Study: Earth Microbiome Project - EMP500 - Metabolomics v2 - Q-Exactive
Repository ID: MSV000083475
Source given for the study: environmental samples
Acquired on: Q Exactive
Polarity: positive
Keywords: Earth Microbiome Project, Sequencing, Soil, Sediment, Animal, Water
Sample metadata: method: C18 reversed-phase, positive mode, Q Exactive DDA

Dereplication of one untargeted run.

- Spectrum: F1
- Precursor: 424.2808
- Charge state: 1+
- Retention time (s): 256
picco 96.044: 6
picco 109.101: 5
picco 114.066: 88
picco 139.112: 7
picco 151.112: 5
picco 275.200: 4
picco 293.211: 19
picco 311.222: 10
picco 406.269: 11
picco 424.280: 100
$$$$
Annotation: Tentative composition C22H38N3O5+. Estimated probability 0.55.
Assigned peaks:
m/z 424.280 C22H38N3O5+ (precursor)
m/z 406.269 C22H36N3O4+
m/z 311.222 C18H31O4+
m/z 293.211 C18H29O3+
m/z 275.200 C18H27O2+
m/z 151.112 C10H15O+
m/z 139.112 C9H15O+
m/z 114.066 C4H8N3O+
m/z 109.101 C8H13+
m/z 96.044 C5H6NO+

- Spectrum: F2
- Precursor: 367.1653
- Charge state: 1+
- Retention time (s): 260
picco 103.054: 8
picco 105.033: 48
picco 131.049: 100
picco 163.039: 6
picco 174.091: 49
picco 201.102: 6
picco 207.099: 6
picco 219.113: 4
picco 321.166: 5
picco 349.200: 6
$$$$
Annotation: Ion C21H23N2O4+, likely [M+H]+ of C21H22N2O4; structure open. Estimated probability 0.94.
Assigned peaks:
m/z 219.113 C12H15N2O2+
m/z 201.102 C12H13N2O+
m/z 174.091 C11H12NO+
m/z 163.039 C9H7O3+
m/z 131.049 C9H7O+
m/z 105.033 C7H5O+
m/z 103.054 C8H7+
Ranked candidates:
O=C(C=Cc1ccccc1)NCCCC(NC(=O)c1ccccc1)C(=O)O as [M+H]+ (in silico) (0.14)
Cinmetacin, COc1ccc2c(c1)c(CC(=O)O)c(C)n2C(=O)C=Cc1ccccc1 as [M+NH4]+ (0.08)
O=C(C=Cc1ccccc1)NC(CCCNC(=O)c1ccccc1)C(=O)O as [M+H]+ (in silico) (0.04)
not listed (0.74)

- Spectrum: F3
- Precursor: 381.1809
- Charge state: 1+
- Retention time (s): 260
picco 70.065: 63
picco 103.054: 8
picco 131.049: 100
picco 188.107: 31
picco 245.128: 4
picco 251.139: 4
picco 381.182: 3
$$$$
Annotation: Ion C22H25N2O4+, likely [M+H]+ of C22H24N2O4; structure open. Estimated probability 0.98.
Assigned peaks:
m/z 381.182 C22H25N2O4+ (precursor)
m/z 245.128 C14H17N2O2+
m/z 188.107 C12H14NO+
m/z 131.049 C9H7O+
m/z 103.054 C8H7+
m/z 70.065 C4H8N+
Ranked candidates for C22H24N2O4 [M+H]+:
O=C(C=Cc1ccccc1)NCCCC(NC(=O)Cc1ccccc1)C(=O)O (in silico) (0.08)
O=C(C=Cc1ccccc1)NC(CCCNC(=O)Cc1ccccc1)C(=O)O (in silico) (0.05)
not listed (0.87)

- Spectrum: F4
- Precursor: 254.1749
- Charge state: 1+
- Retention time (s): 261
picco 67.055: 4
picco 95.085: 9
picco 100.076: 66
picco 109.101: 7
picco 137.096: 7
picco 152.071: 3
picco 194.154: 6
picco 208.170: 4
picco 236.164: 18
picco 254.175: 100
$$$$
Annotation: Ion C14H24NO3+, likely [M+H]+ of C14H23NO3; structure open. Estimated probability 0.84.
Assigned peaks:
m/z 254.175 C14H24NO3+ (precursor)
m/z 236.164 C14H22NO2+
m/z 208.170 C13H22NO+
m/z 194.154 C12H20NO+
m/z 152.071 C8H10NO2+
m/z 137.096 C9H13O+
m/z 109.101 C8H13+
m/z 100.076 C5H10NO+
m/z 95.085 C7H11+
m/z 67.055 C5H7+

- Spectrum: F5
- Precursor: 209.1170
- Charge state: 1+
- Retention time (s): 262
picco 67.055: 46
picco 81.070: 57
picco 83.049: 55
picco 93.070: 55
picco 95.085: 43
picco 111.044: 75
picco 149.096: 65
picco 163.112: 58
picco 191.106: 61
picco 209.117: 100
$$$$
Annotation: Level 3: related to the [M+H-H2O]+ ion of 5-(6-Methyl-6-hydroxyheptyl)furan-2(5H)-one, CC(C)(O)CCCCCC1C=CC(=O)O1, with +O -H2 (+13.9793 Da). Ion formula C12H17O3+. Treat the relationship as a lead only.
Assigned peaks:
m/z 209.117 C12H17O3+ (precursor)
m/z 191.106 C12H15O2+
m/z 163.112 C11H15O+
m/z 149.096 C10H13O+
m/z 111.044 C6H7O2+
m/z 95.085 C7H11+
m/z 93.070 C7H9+
m/z 83.049 C5H7O+
m/z 81.070 C6H9+
m/z 67.055 C5H7+

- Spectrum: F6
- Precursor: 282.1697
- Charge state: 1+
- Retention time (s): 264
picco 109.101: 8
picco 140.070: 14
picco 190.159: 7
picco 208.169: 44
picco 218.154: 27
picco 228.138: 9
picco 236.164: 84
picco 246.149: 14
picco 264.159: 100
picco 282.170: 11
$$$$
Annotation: Ion C15H24NO4+, likely [M+H]+ of C15H23NO4; structure open. Estimated probability 0.85.
Assigned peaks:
m/z 282.170 C15H24NO4+ (precursor)
m/z 264.159 C15H22NO3+
m/z 246.149 C15H20NO2+
m/z 236.164 C14H22NO2+
m/z 228.138 C15H18NO+
m/z 218.154 C14H20NO+
m/z 208.169 C13H22NO+
m/z 190.159 C13H20N+
m/z 140.070 C7H10NO2+
m/z 109.101 C8H13+
Ranked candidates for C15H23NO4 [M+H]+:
Myxofacycline C, CC(C)CCCCC(=O)c1cc(CCCC(=O)O)no1 (0.08)
CCC1C(=O)NC(C=O)(C(O)C2C=CCCC2)C1(C)O (0.07)
Dainic Acid A, CC(C)=CCC=C(C)C1CNC(C(=O)O)C1CC(=O)O (0.06)
CC12OC(=O)C1(CC1CCCCC1)NC(=O)C2CCO (in silico) (0.04)
CC=CCCCCC(O)C12NC(=O)C(C)C1(C)OC2=O (0.04)
not listed (0.71)

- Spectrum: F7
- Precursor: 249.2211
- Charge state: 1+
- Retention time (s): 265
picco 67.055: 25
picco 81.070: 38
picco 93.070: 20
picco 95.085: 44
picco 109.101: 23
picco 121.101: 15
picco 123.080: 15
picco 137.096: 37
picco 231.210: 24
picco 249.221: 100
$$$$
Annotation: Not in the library, but it fragments like b-Caryophyllene oxide (C=C1CCC2OC2(C)CCC2C1CC2(C)C) offset by +28.0313 = +C2H4. So [M+H]+ of C17H28O.
Assigned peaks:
m/z 249.221 C17H29O+ (precursor)
m/z 231.210 C17H27+
m/z 137.096 C9H13O+
m/z 123.080 C8H11O+
m/z 109.101 C8H13+
m/z 95.085 C7H11+
m/z 93.070 C7H9+
m/z 81.070 C6H9+
m/z 67.055 C5H7+

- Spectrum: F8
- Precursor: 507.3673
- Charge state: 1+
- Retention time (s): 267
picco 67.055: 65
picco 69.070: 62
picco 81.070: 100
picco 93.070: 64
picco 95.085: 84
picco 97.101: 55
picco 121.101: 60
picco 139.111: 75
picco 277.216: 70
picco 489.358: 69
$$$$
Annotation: Ion formula C30H51O6+; adduct and structure open. Estimated probability 0.98.
Assigned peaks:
m/z 489.358 C30H49O5+
m/z 277.216 C18H29O2+
m/z 139.111 C9H15O+
m/z 97.101 C7H13+
m/z 95.085 C7H11+
m/z 93.070 C7H9+
m/z 81.070 C6H9+
m/z 69.070 C5H9+
m/z 67.055 C5H7+

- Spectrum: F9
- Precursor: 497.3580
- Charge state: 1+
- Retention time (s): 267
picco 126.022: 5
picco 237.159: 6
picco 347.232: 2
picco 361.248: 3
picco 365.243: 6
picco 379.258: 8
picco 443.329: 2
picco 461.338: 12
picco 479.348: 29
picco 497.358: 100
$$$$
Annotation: Tentative composition C27H49N2O6+. Estimated probability 0.77.
Assigned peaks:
m/z 497.358 C27H49N2O6+ (precursor)
m/z 479.348 C27H47N2O5+
m/z 461.338 C27H45N2O4+
m/z 379.258 C21H35N2O4+
m/z 365.243 C20H33N2O4+
m/z 237.159 C13H21N2O2+

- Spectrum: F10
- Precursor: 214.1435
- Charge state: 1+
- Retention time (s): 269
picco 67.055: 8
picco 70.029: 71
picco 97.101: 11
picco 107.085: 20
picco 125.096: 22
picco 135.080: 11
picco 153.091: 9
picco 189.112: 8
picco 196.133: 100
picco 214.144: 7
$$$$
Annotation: Ion formula C11H20NO3+; adduct and structure open. Estimated probability 1.00.
Assigned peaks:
m/z 214.144 C11H20NO3+ (precursor)
m/z 196.133 C11H18NO2+
m/z 153.091 C9H13O2+
m/z 135.080 C9H11O+
m/z 125.096 C8H13O+
m/z 107.085 C8H11+
m/z 97.101 C7H13+
m/z 70.029 C3H4NO+
m/z 67.055 C5H7+

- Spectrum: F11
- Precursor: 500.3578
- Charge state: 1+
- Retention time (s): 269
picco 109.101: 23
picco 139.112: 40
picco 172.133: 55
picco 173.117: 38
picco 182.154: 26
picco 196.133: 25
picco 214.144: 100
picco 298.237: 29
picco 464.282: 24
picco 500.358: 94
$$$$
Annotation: Tentative composition C27H50NO7+. Estimated probability 0.74.
Assigned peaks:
m/z 500.358 C27H50NO7+ (precursor)
m/z 298.237 C17H32NO3+
m/z 214.144 C11H20NO3+
m/z 196.133 C11H18NO2+
m/z 182.154 C11H20NO+
m/z 173.117 C9H17O3+
m/z 172.133 C9H18NO2+
m/z 139.112 C9H15O+
m/z 109.101 C8H13+

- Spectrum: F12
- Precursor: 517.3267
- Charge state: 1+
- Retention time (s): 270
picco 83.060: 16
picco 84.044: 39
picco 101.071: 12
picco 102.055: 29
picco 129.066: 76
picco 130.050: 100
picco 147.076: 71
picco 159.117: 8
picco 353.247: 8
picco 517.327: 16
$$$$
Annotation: Level 3: related to the [M+H-2H2O]+ ion of Gln-aMCA, CC(CCC(=O)NC(CCC(N)=O)C(=O)O)C1CCC2C3C(O)C(O)C4CC(O)CCC4(C)C3CCC12C, with +O (+15.9949 Da). That gives C29H45N2O6+. Probably an extra oxygen (hydroxylated or oxidized form); the site is not known. Treat the relationship as a lead only.
Assigned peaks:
m/z 517.327 C29H45N2O6+ (precursor)
m/z 353.247 C24H33O2+
m/z 159.117 C12H15+
m/z 147.076 C5H11N2O3+
m/z 130.050 C5H8NO3+
m/z 129.066 C5H9N2O2+
m/z 102.055 C4H8NO2+
m/z 101.071 C4H9N2O+
m/z 84.044 C4H6NO+
m/z 83.060 C4H7N2+

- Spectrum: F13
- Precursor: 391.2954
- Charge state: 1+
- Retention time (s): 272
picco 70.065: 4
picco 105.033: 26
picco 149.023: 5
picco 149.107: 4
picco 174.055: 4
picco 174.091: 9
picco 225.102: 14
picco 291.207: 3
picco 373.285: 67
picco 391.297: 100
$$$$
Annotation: Tentative composition C23H39N2O3+. Estimated probability 0.85.
Assigned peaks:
m/z 391.297 C23H39N2O3+ (precursor)
m/z 373.285 C23H37N2O2+
m/z 291.207 C17H27N2O2+
m/z 174.091 C11H12NO+
m/z 174.055 C10H8NO2+
m/z 149.107 C9H13N2+
m/z 149.023 C8H5O3+
m/z 105.033 C7H5O+
m/z 70.065 C4H8N+

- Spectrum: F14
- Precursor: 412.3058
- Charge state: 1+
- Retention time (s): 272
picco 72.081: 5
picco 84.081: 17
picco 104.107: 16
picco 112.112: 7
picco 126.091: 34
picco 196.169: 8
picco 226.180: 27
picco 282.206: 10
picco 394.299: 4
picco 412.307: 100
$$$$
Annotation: Ion formula C23H42NO5+; adduct and structure open. Estimated probability 0.92.
Assigned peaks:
m/z 412.307 C23H42NO5+ (precursor)
m/z 282.206 C16H28NO3+
m/z 226.180 C13H24NO2+
m/z 196.169 C12H22NO+
m/z 126.091 C7H12NO+
m/z 112.112 C7H14N+
m/z 104.107 C5H14NO+
m/z 84.081 C5H10N+
m/z 72.081 C4H10N+

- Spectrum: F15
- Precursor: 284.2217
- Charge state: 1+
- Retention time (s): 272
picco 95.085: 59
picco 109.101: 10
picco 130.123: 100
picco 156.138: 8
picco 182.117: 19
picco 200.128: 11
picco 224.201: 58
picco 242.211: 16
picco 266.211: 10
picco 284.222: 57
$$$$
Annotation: Ion formula C16H30NO3+; adduct and structure open. Estimated probability 1.00.
Assigned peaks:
m/z 284.222 C16H30NO3+ (precursor)
m/z 266.211 C16H28NO2+
m/z 242.211 C14H28NO2+
m/z 224.201 C14H26NO+
m/z 200.128 C10H18NO3+
m/z 182.117 C10H16NO2+
m/z 156.138 C9H18NO+
m/z 130.123 C7H16NO+
m/z 109.101 C8H13+
m/z 95.085 C7H11+

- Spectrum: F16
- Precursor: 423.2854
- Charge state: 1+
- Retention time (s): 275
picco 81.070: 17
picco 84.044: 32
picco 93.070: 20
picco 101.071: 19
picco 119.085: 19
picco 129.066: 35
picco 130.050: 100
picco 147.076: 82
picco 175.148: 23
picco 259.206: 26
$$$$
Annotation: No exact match. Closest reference: FA 18:3 amide of glutamine ([M+H]+ 407.2904), shifted by +15.9949 (+O). That gives C23H38N2O5 ([M+H]+). The link is tentative.
Assigned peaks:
m/z 259.206 C18H27O+
m/z 175.148 C13H19+
m/z 147.076 C5H11N2O3+
m/z 130.050 C5H8NO3+
m/z 129.066 C5H9N2O2+
m/z 119.085 C9H11+
m/z 101.071 C4H9N2O+
m/z 93.070 C7H9+
m/z 84.044 C4H6NO+
m/z 81.070 C6H9+

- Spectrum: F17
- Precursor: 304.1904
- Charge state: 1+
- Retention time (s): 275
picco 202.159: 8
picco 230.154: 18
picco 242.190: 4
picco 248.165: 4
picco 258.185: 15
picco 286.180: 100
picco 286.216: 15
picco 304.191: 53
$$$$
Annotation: Ion formula C18H26NO3+; adduct and structure open. Estimated probability 0.98.
Assigned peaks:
m/z 304.191 C18H26NO3+ (precursor)
m/z 286.180 C18H24NO2+
m/z 258.185 C17H24NO+
m/z 248.165 C15H22NO2+
m/z 242.190 C17H24N+
m/z 230.154 C15H20NO+
m/z 202.159 C14H20N+

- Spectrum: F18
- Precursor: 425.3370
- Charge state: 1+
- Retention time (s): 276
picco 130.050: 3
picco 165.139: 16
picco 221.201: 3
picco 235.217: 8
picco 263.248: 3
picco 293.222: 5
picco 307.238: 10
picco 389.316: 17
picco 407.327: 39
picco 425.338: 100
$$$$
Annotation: Ion C24H45N2O4+, likely [M+H]+ of C24H44N2O4; structure open. Estimated probability 0.71.
Assigned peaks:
m/z 425.338 C24H45N2O4+ (precursor)
m/z 407.327 C24H43N2O3+
m/z 389.316 C24H41N2O2+
m/z 307.238 C18H31N2O2+
m/z 293.222 C17H29N2O2+
m/z 263.248 C17H31N2+
m/z 235.217 C15H27N2+
m/z 221.201 C14H25N2+
m/z 165.139 C10H17N2+
m/z 130.050 C5H8NO3+

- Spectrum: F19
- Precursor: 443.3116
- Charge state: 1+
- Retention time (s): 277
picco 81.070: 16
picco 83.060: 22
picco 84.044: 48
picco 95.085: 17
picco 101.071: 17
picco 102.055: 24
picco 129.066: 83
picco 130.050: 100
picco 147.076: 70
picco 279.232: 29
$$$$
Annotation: Ion C23H43N2O6+, likely [M+H]+ of C23H42N2O6; structure open. Estimated probability 0.94.
Assigned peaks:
m/z 279.232 C18H31O2+
m/z 147.076 C5H11N2O3+
m/z 130.050 C5H8NO3+
m/z 129.066 C5H9N2O2+
m/z 102.055 C4H8NO2+
m/z 101.071 C4H9N2O+
m/z 95.085 C7H11+
m/z 84.044 C4H6NO+
m/z 83.060 C4H7N2+
m/z 81.070 C6H9+

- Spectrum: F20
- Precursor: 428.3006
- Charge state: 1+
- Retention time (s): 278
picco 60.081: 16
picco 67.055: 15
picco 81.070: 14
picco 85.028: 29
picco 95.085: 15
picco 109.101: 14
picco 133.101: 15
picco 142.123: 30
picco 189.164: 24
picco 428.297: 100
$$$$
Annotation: CAR 16:2;O2, C23H41NO6, [M+H]+; acylcarnitine by its class-specific fragments.
Assigned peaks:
m/z 428.297 C23H42NO6+ (precursor)
m/z 189.164 C14H21+
m/z 142.123 C8H16NO+
m/z 109.101 C8H13+
m/z 95.085 C7H11+
m/z 85.028 C4H5O2+
m/z 81.070 C6H9+
m/z 67.055 C5H7+
m/z 60.081 C3H10N+
